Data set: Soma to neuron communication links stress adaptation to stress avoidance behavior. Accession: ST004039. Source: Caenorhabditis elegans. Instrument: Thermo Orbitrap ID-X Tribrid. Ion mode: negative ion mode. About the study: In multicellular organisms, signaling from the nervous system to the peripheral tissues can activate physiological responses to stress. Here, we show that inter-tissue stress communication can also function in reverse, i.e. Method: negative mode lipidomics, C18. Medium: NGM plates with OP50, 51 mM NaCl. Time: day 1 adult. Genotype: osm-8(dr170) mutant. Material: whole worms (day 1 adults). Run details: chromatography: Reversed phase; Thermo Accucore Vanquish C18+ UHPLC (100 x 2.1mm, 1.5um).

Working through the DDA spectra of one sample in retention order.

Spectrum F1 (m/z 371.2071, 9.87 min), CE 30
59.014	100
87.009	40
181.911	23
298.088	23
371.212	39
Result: The ion is C19H31O7-. (p = 0.96).
Fragment ions: 371.212 precursor | 87.009 C3H3O3- | 59.014 C2H3O2-

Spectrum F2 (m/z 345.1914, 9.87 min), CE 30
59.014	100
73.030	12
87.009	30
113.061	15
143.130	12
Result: The ion is C17H29O7-. (p = 0.91).
Fragment ions: 113.061 C6H9O2- | 87.009 C3H3O3- | 73.030 C3H5O2- | 59.014 C2H3O2-

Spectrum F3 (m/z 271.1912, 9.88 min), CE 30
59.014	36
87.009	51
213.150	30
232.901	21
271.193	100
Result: The ion is C15H27O4-. (p = 0.99).
Fragment ions: 271.193 precursor | 213.150 C12H21O3- (C3H6O lost) | 87.009 C3H3O3- | 59.014 C2H3O2-

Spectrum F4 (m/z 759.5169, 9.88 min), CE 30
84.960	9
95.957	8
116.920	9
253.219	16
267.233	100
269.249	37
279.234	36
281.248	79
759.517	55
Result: Ion C41H76O10P-, likely [M-H]- of C41H77O10P; structure open. Likely class: Glycerophospholipids. (p = 0.92).
Fragment ions: 759.517 precursor | 281.248 C18H33O2- | 269.249 C17H33O2- | 267.233 C17H31O2-

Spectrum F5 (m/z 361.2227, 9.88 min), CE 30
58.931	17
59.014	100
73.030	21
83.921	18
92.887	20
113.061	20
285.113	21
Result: The ion is C18H33O7-. (p = 0.99).
Fragment ions: 113.061 C6H9O2- | 73.030 C3H5O2- | 59.014 C2H3O2-

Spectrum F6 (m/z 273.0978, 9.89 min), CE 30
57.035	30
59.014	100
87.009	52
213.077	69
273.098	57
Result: The ion is C12H17O7-. (p = 0.99).
Fragment ions: 273.098 precursor | 213.077 C10H13O5- (C2H4O2 lost) | 87.009 C3H3O3- | 59.014 C2H3O2- | 57.035 C3H5O-

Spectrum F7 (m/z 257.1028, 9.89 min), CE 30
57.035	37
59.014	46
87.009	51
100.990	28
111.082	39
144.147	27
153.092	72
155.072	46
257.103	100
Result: The ion is C12H17O6-. (p = 0.99).
Fragment ions: 257.103 precursor | 155.072 C8H11O3- | 153.092 C9H13O2- | 111.082 C7H11O- | 87.009 C3H3O3- | 59.014 C2H3O2- | 57.035 C3H5O-

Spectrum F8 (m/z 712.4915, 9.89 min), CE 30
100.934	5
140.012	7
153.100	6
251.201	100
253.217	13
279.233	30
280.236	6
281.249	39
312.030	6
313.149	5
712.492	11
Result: Lipid: PE 16:2_18:1 (C39H72NO8P, [M-H]-).
Fragment ions: 712.492 precursor | 281.249 C18H33O2- | 279.233 C18H31O2- | 253.217 C16H29O2- | 251.201 C16H27O2- | 140.012 C2H7NO4P-

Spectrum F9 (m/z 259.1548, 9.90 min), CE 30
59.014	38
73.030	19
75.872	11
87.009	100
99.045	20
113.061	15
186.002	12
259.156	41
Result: The ion is C13H23O5-. (p = 1.00).
Fragment ions: 259.156 precursor | 113.061 C6H9O2- | 99.045 C5H7O2- | 87.009 C3H3O3- | 73.030 C3H5O2- | 59.014 C2H3O2-

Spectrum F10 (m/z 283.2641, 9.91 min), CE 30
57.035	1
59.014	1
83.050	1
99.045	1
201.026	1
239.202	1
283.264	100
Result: The ion is C18H35O2-. Likely class: Fatty Acyls. May be an in-source fragment. (p = 1.00).
Fragment ions: 283.264 precursor | 239.202 C15H27O2- (C3H8 lost) | 99.045 C5H7O2- | 83.050 C5H7O- | 59.014 C2H3O2- | 57.035 C3H5O-

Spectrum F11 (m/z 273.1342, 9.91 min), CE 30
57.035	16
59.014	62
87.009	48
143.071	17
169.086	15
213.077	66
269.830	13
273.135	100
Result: The ion is C13H21O6-. (p = 1.00).
Fragment ions: 273.135 precursor | 213.077 C10H13O5- (C3H8O lost) | 169.086 C9H13O3- | 143.071 C7H11O3- | 87.009 C3H3O3- | 59.014 C2H3O2- | 57.035 C3H5O-

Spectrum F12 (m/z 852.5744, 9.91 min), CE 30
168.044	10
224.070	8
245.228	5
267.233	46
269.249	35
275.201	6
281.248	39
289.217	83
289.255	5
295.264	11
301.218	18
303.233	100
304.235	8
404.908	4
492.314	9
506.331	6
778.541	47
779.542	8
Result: Level 3: PC 37:5 | C45H80NO8P | [M+CH3COO]-.
Fragment ions: 778.541 C44H77NO8P- (C3H6O2 lost) | 303.233 C20H31O2- | 301.218 C20H29O2- | 295.264 C19H35O2- | 289.217 C19H29O2- | 281.248 C18H33O2- | 275.201 C18H27O2- | 269.249 C17H33O2- | 267.233 C17H31O2- | 245.228 C18H29- | 224.070 C7H15NO5P- | 168.044 C4H11NO4P-

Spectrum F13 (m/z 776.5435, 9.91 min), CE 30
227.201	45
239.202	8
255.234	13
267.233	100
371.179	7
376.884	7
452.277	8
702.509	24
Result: Level 3: PC 14:0_17:1 | C39H76NO8P | [M+CH3COO]-. Chain lengths come from the fragments; sn-positions and double-bond positions are open.
Fragment ions: 702.509 C38H73NO8P- (C3H6O2 lost) | 371.179 C22H28O3P- | 267.233 C17H31O2- | 255.234 C16H31O2- | 239.202 C15H27O2- | 227.201 C14H27O2-

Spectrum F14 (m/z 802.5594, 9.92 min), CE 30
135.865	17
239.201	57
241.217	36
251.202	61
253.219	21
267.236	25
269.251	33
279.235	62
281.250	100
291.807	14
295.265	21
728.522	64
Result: Head-group and chain ions give phosphatidylcholine: PC 15:1_18:1, C41H78NO8P, [M+CH3COO]-.
Fragment ions: 728.522 C40H75NO8P- (C3H6O2 lost) | 295.265 C19H35O2- | 251.202 C16H27O2- | 241.217 C15H29O2- | 239.201 C15H27O2-

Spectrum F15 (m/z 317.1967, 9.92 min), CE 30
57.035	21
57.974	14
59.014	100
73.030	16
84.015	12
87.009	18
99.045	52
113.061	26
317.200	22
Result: The ion is C16H29O6-. (p = 0.98).
Fragment ions: 317.200 precursor | 113.061 C6H9O2- | 99.045 C5H7O2- | 87.009 C3H3O3- | 73.030 C3H5O2- | 59.014 C2H3O2- | 57.035 C3H5O-

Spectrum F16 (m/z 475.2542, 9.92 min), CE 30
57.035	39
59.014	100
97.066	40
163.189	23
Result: The ion is C23H39O10-. (p = 0.94).
Fragment ions: 97.066 C6H9O- | 59.014 C2H3O2- | 57.035 C3H5O-

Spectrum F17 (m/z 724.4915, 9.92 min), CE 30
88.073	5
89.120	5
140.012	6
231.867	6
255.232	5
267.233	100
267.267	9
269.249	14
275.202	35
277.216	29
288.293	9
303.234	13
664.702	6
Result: PE 35:4, C40H72NO8P, [M-H]-; phosphatidylethanolamine by its class-specific fragments.
Fragment ions: 275.202 C18H27O2- | 269.249 C17H33O2- | 267.233 C17H31O2- | 140.012 C2H7NO4P-

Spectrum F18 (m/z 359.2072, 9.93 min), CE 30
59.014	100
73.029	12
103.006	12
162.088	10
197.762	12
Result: The ion is C18H31O7-. (p = 0.90).
Fragment ions: 73.029 C3H5O2- | 59.014 C2H3O2-

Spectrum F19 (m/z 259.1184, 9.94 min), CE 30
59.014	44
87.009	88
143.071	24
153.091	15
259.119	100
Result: The ion is C12H19O6-. (p = 0.99).
Fragment ions: 259.119 precursor | 143.071 C7H11O3- | 87.009 C3H3O3- | 59.014 C2H3O2-

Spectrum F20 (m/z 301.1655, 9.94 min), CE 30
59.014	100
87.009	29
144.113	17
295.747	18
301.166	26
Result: The ion is C15H25O6-. (p = 0.96).
Fragment ions: 301.166 precursor | 87.009 C3H3O3- | 59.014 C2H3O2-

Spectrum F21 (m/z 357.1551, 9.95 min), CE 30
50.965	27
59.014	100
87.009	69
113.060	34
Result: The ion is C17H25O8-. (p = 0.90).
Fragment ions: 113.060 C6H9O2- | 87.009 C3H3O3- | 59.014 C2H3O2-

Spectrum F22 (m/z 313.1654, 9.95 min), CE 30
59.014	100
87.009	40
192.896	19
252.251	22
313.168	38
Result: The ion is C16H25O6-. (p = 0.90).
Fragment ions: 313.168 precursor | 87.009 C3H3O3- | 59.014 C2H3O2-

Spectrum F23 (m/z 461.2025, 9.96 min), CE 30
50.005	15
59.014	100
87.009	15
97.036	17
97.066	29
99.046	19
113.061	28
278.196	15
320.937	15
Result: The ion is C21H33O11-. (p = 0.99).
Fragment ions: 113.061 C6H9O2- | 99.046 C5H7O2- | 97.066 C6H9O- | 87.009 C3H3O3- | 59.014 C2H3O2-

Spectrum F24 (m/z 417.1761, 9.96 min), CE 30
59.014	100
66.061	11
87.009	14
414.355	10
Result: The ion is C19H29O10-. (p = 0.92).
Fragment ions: 87.009 C3H3O3- | 59.014 C2H3O2-

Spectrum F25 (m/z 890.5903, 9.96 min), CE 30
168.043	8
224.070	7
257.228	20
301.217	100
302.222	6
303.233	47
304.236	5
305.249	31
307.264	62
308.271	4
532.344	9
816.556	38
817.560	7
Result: PC 40:7, C48H82NO8P, [M+CH3COO]-; phosphatidylcholine by its class-specific fragments.
Fragment ions: 816.556 C47H79NO8P- (C3H6O2 lost) | 307.264 C20H35O2- | 305.249 C20H33O2- | 303.233 C20H31O2- | 301.217 C20H29O2- | 257.228 C19H29- | 224.070 C7H15NO5P- | 168.043 C4H11NO4P-
